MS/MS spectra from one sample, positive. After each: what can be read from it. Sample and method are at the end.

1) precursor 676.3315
very strong (above 50% of base peak): [159.091 [C10H11N2+] / 203.102 [C8H15N2O4+]]
strong (15-50%): [201.122 [C9H17N2O3+] / 274.118 [C14H16N3O3+] / 290.134 / 369.191 / 474.235]
medium (4-15%): [130.065 [C9H8N+] / 157.097 [C7H13N2O2+] / 160.092 / 173.128 [C8H17N2O2+] / 183.111 / 185.091 [C8H13N2O3+] / 204.106 / 229.095 [C13H13N2O2+] / 240.133 [C11H18N3O3+] / 246.119 [C8H16N5O4+] / 257.092 / 272.121 / 288.136 [C20H18NO+] / 291.137 / 357.176 [C15H25N4O6+] / 370.196 / 375.167 / 387.201 / 388.209 / 414.196 [C17H28N5O7+] / 429.214 / 430.208 / 446.240 [C27H32N3O3+] / 456.225 / 475.233 / 476.216 / 676.325 [C31H46N7O10+ (precursor)]]
weak (below 4%): [70.066 / 339.168]
Result: Ion C31H46N7O10+, likely [M+H]+ of C31H45N7O10; structure open. Likely class: Polypeptides. Estimated probability 0.99. RT = 181 s.
Chance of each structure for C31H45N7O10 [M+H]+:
  CC(C)C(N)C(=O)NC(C(=O)NC(Cc1c[nH]c2ccccc12)C(=O)NC(CO)C(=O)N1CCCC1C(=O)NC(CO)C(=O)O)C(C)O (in silico): 0.19
  none of these: 0.81

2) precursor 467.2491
very strong (above 50% of base peak): [120.080 [C8H10N+] / 176.106 [C11H14NO+] / 187.143 [C9H19N2O2+] / 221.128 [C12H17N2O2+] / 231.112 [C13H15N2O2+]]
strong (15-50%): [86.096 [C5H12N+] / 197.128 [C10H17N2O2+] / 215.138 [C10H19N2O3+] / 219.133 [C9H19N2O4+] / 249.122 [C13H17N2O3+]]
medium (4-15%): [121.084 / 143.121 / 158.097 / 159.091 [C10H11N2+] / 165.138 [C10H17N2+] / 169.134 / 177.111 / 186.092 / 188.144 / 203.117 [C12H15N2O+] / 214.085 [C13H12NO2+] / 220.136 / 222.132 / 232.114 / 250.124 / 316.200 [C18H26N3O2+] / 344.197]
weak (below 4%): [116.068 / 129.103 / 187.095 / 216.141]
Result: Ion C22H35N4O7+, likely [M+H]+ of C22H34N4O7; structure open. Estimated probability 1.00. RT = 182 s.
Chance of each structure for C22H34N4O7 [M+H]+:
  CC(C)CC(NC(=O)C(NC(=O)C(N)Cc1ccccc1)C(C)O)C(=O)NC(CO)C(=O)O (in silico): 0.16
  CCC(C)C(NC(=O)C(NC(=O)C(N)Cc1ccccc1)C(C)O)C(=O)NC(CO)C(=O)O (in silico): 0.07
  none of these: 0.77

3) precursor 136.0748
very strong (above 50% of base peak): [91.054 [C7H7+ (CH3NO lost)]]
strong (15-50%): [77.039 [C6H5+ (C2H5NO lost)] / 103.054 / 105.044 / 107.048 [C7H7O+ (CH3N lost)] / 121.064]
medium (4-15%): [65.039 [C5H5+ (C3H5NO lost)] / 92.057 / 93.068 / 94.042 / 95.048 [C6H7O+ (C2H3N lost)] / 104.055 / 106.047 / 110.035 / 118.064 [C8H8N+ (H2O lost)] / 119.036]
weak (below 4%): [118.039]
Result: Composition C8H10NO+; not identified further. May be an in-source fragment. Estimated probability 1.00. RT = 21 s

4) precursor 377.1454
very strong (above 50% of base peak): [243.087 [C12H11N4O2+]]
strong (15-50%): [244.088 / 377.144 [C17H21N4O6+ (precursor)]]
medium (4-15%): [120.081 / 172.086 [C10H10N3+] / 198.067 / 200.081 [C11H10N3O+] / 216.076 / 359.134 [C17H19N4O5+ (H2O lost)]]
weak (below 4%): [186.122]
Result: C17H20N4O6, [M+H]+: Riboflavin or an isomer (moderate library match). Cc1cc2nc3c(=O)[nH]c(=O)nc-3n(CC(O)C(O)C(O)CO)c2cc1C. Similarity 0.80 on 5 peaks. RT = 176 s

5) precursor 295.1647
very strong (above 50% of base peak): [136.075 [C8H10NO+]]
strong (15-50%): [91.054 [C7H7+] / 119.049 [C8H7O+]]
medium (4-15%): [86.097 / 137.078]
Result: Neutral formula C15H22N2O4 ([M+H]+); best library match H-Tyr-Leu-OH, SMILES CC(C)CC(NC(=O)C(N)Cc1ccc(O)cc1)C(=O)O. The isomer H-Tyr-Ile-OH (CCC(C)C(NC(=O)C(N)Cc1ccc(O)cc1)C(=O)O) fits about as well. RT = 148 s

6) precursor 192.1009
very strong (above 50% of base peak): [192.101 [C11H14NO2+ (precursor)]]
strong (15-50%): [134.061 / 149.083 [C9H11NO+•] / 150.090 [C9H12NO+ (C2H2O lost)]]
medium (4-15%): [106.064 [C7H8N+ (C4H6O2 lost)] / 107.049 [C7H7O+ (C4H7NO lost)] / 107.073 [C7H9N+•] / 108.080 [C7H10N+ (C4H4O2 lost)] / 110.072 / 135.045 / 181.073]
weak (below 4%): [103.054 [C8H7+ (C3H7NO2 lost)] / 120.078 / 131.072 / 132.082 / 151.092]
Result: Composition C11H14NO2+; not identified further. Likely class: Pyridines and derivatives. Estimated probability 1.00. RT = 164 s

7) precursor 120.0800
very strong (above 50% of base peak): [77.038 [C6H5+ (C2H5N lost)] / 91.054 [C7H7+ (CH3N lost)] / 103.054 [C8H7+ (NH3 lost)]]
strong (15-50%): [95.049 / 105.045 / 120.080 [C8H10N+ (precursor)]]
medium (4-15%): [65.040 / 92.058 / 102.046 [C8H6+•] / 104.057 / 118.065]
weak (below 4%): [78.040 / 93.069]
Result: Composition C8H10N+; not identified further. Estimated probability 1.00. RT = 34 s

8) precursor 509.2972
very strong (above 50% of base peak): [187.144 [C9H19N2O2+]]
strong (15-50%): [86.096 [C5H12N+] / 215.138 [C10H19N2O3+]]
medium (4-15%): [101.070 [C4H9N2O+] / 136.075 [C8H10NO+] / 142.122 [C8H16NO+] / 182.080 [C9H12NO3+] / 188.146 / 216.140 / 295.164 [C15H23N2O4+] / 296.169]
weak (below 4%): [116.070]
Result: Ion C25H41N4O7+, likely [M+H]+ of C25H40N4O7; structure open. Estimated probability 0.99. RT = 192 s.
Chance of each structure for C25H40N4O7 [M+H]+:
  CCC(C)C(NC(=O)C(N)C(C)O)C(=O)NC(CC(C)C)C(=O)NC(Cc1ccc(O)cc1)C(=O)O (in silico): 0.07
  CC(C)CC(NC(=O)C(CC(C)C)NC(=O)C(N)C(C)O)C(=O)NC(Cc1ccc(O)cc1)C(=O)O (in silico): 0.04
  none of these: 0.89

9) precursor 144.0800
very strong (above 50% of base peak): [115.054 [C9H7+ (CH3N lost)] / 144.079 [C10H10N+ (precursor)]]
strong (15-50%): [91.054 [C7H7+ (C3H3N lost)] / 117.059 / 127.053 [C10H7+ (NH3 lost)] / 142.065]
medium (4-15%): [103.054 [C8H7+ (C2H3N lost)] / 116.056 / 118.066 / 128.049 [C9H6N+ (CH4 lost)]]
weak (below 4%): [77.038 [C6H5+ (C4H5N lost)] / 89.039 [C7H5+ (C3H5N lost)] / 90.047 / 92.056 / 104.049 / 129.054]
Result: Composition C10H10N+; not identified further. Estimated probability 1.00. RT = 87 s

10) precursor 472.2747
very strong (above 50% of base peak): [187.107 [C8H15N2O3+]]
strong (15-50%): [157.132 / 185.126]
medium (4-15%): [70.065 [C4H8N+] / 86.096 [C5H12N+] / 153.101 [C8H13N2O+] / 171.111 [C8H15N2O2+] / 188.108 / 199.106 [C9H15N2O3+] / 209.092 [C10H13N2O3+] / 244.130 / 270.144 [C12H20N3O4+] / 288.156 / 341.186 / 454.270]
weak (below 4%): [136.077 / 155.080 / 173.089 / 181.098 / 186.129 / 286.174]
Result: Ion C21H38N5O7+, likely [M+H]+ of C21H37N5O7; structure open. Estimated probability 0.93. RT = 147 s.
Chance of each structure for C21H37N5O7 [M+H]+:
  CC(C)CC(N)C(=O)NC(C)C(=O)NC(C(=O)N1CCCC1C(=O)NC(C)C(=O)O)C(C)O (in silico): 0.08
  CCC(C)C(N)C(=O)NC(C)C(=O)NC(C(=O)N1CCCC1C(=O)NC(C)C(=O)O)C(C)O (in silico): 0.03
  none of these: 0.89

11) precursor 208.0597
very strong (above 50% of base peak): [162.054 [C9H8NO2+ (CH2O2 lost)]]
strong (15-50%): [144.044 [C9H6NO+ (CH2O2 + H2O lost)]]
medium (4-15%): [84.958 / 116.050 [C8H6N+ (C2H4O4 lost)] / 134.060 [C8H8NO+ (C2H2O3 lost)] / 163.056]
weak (below 4%): [92.053 / 148.043]
Result: Ion C10H10NO4+, likely [M+H]+ of C10H9NO4; structure open. Estimated probability 1.00. RT = 127 s.
Chance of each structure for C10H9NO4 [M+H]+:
  2-(7-hydroxy-2-oxo-1,3-dihydroindol-3-yl)acetic acid, O=C(O)CC1C(=O)Nc2c(O)cccc21: 0.14
  2-(6-hydroxy-2-oxo-1,3-dihydroindol-3-yl)acetic acid, O=C(O)CC1C(=O)Nc2cc(O)ccc21: 0.05
  2-(5-hydroxy-2-oxo-1,3-dihydroindol-3-yl)acetic acid, O=C(O)CC1C(=O)Nc2ccc(O)cc21 (in silico): 0.03
  none of these: 0.78

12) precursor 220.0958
very strong (above 50% of base peak): [105.070 [C8H9+]]
strong (15-50%): [79.054 [C6H7+] / 91.054 [C7H7+] / 103.053 [C8H7+] / 129.069 [C10H9+ (C2H5NO3 lost)] / 156.081 [C11H10N+ (CH2O2 + H2O lost)] / 174.089]
medium (4-15%): [106.073 / 107.050 [C7H7O+] / 120.081 [C8H10N+] / 124.077 / 128.062 / 130.065 [C9H8N+ (C3H6O3 lost)] / 144.081 [C10H10N+ (C2H4O3 lost)] / 146.096 [C10H12N+ (C2H2O3 lost)] / 155.059]
weak (below 4%): [84.961 / 127.053 / 220.097 [C12H14NO3+ (precursor)]]
Result: Composition C12H14NO3+; not identified further. Estimated probability 0.99. RT = 196 s

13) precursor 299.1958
very strong (above 50% of base peak): [299.195 [C15H27N2O4+ (precursor)]]
strong (15-50%): [138.127 [C9H16N+] / 150.127 [C10H16N+] / 152.143 [C10H18N+]]
medium (4-15%): [169.169 [C10H21N2+] / 179.153 [C11H19N2+] / 281.185 [C15H25N2O3+ (H2O lost)]]
weak (below 4%): [84.082 / 98.096 [C6H12N+] / 110.069 / 115.038 [C5H7O3+] / 121.065 [C8H9O+] / 124.111 [C8H14N+] / 136.111 / 139.130 / 151.085 [C8H11N2O+] / 151.131 / 153.145 / 167.154 [C10H19N2+] / 180.157 / 197.163 [C11H21N2O+] / 235.181 / 282.190 / 297.179]
Result: Ion C15H27N2O4+, likely [M+H]+ of C15H26N2O4; structure open. Estimated probability 0.98. RT = 25 s.
Chance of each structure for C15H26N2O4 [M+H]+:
  O=C(O)CCC(O)C(=O)NCC1CCCN2CCCCC12 (in silico): 0.16
  O=C(CC(O)CO)C(=O)NCC1CCCN2CCCCC12 (in silico): 0.03
  none of these: 0.81

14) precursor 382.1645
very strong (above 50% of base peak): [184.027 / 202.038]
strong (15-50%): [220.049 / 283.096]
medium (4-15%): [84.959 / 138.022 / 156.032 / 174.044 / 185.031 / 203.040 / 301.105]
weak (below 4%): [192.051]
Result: Not annotated. RT = 37 s

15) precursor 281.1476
very strong (above 50% of base peak): [136.074 [C8H10NO+ tyrosine immonium]]
strong (15-50%): [119.049 [C8H7O+]]
medium (4-15%): [91.055 / 105.068 / 123.077 / 137.076 / 235.144 [C13H19N2O2+ (CH2O2 lost)] / 281.150 [C14H21N2O4+ (precursor)]]
Result: [M+H]+ of Tyrosyl-Valine (C14H20N2O4); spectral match. N(C(=O)C(N)Cc1ccc(O)cc1)C(C(=O)O)C(C)C. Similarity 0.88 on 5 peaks. RT = 48 s

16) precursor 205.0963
very strong (above 50% of base peak): [118.064 [C8H8N+ from *c1c[nH]c2ccccc12] / 146.059 [C9H8NO+ (C2H5NO lost)]]
strong (15-50%): [115.053 [C9H7+ (C2H6N2O2 lost)] / 130.064 [C9H8N+ indolylmethyl (quinolinium)] / 132.080 [C9H10N+ from *Cc1c[nH]c2ccccc12] / 142.064 [C10H8N+ (CH5NO2 lost)] / 143.072 [C10H9N+•] / 144.079 [C10H10N+ (CH3NO2 lost)] / 159.091 [C10H11N2+ tryptophan immonium] / 170.058 [C11H8NO+ (H2O + NH3 lost)]]
medium (4-15%): [91.053 [C7H7+] / 103.053 / 116.057 / 117.059 / 119.069 / 147.062 / 188.069 [C11H10NO2+ (NH3 lost)]]
weak (below 4%): [133.082]
Result: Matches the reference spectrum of Tryptophan. Formula C11H12N2O2, ion [M+H]+, structure O=C(O)C(N)Cc1c[nH]c2ccccc12. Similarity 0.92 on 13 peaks. RT = 67 s

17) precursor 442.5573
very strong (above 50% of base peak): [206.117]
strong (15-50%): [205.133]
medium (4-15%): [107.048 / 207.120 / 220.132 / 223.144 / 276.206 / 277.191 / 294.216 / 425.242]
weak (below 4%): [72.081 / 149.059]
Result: No annotation. RT = 190 s

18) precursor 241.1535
very strong (above 50% of base peak): [241.153 [C12H21N2O3+ (precursor)]]
strong (15-50%): [196.095 [C10H14NO3+ (C2H7N lost)]]
medium (4-15%): [84.081 [C5H10N+] / 128.106 [C7H14NO+]]
weak (below 4%): [70.064 [C4H8N+] / 98.097 [C6H12N+] / 100.110 / 114.055 / 129.107 / 144.102 [C7H14NO2+ (C5H7NO lost)] / 152.105 [C9H14NO+ (C3H7NO2 lost)] / 168.101 [C9H14NO2+ (C3H7NO lost)] / 197.098 / 213.158 [C11H21N2O2+ (CO lost)]]
Result: Composition C12H21N2O3+; not identified further. Estimated probability 0.95. RT = 22 s

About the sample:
Source: Acinonyx jubatus
MS platform: maXis
Material: feces
Health: healthy
Dataset: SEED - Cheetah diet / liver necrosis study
Keywords: cheetah, liver, diet, food, fecal
Accession: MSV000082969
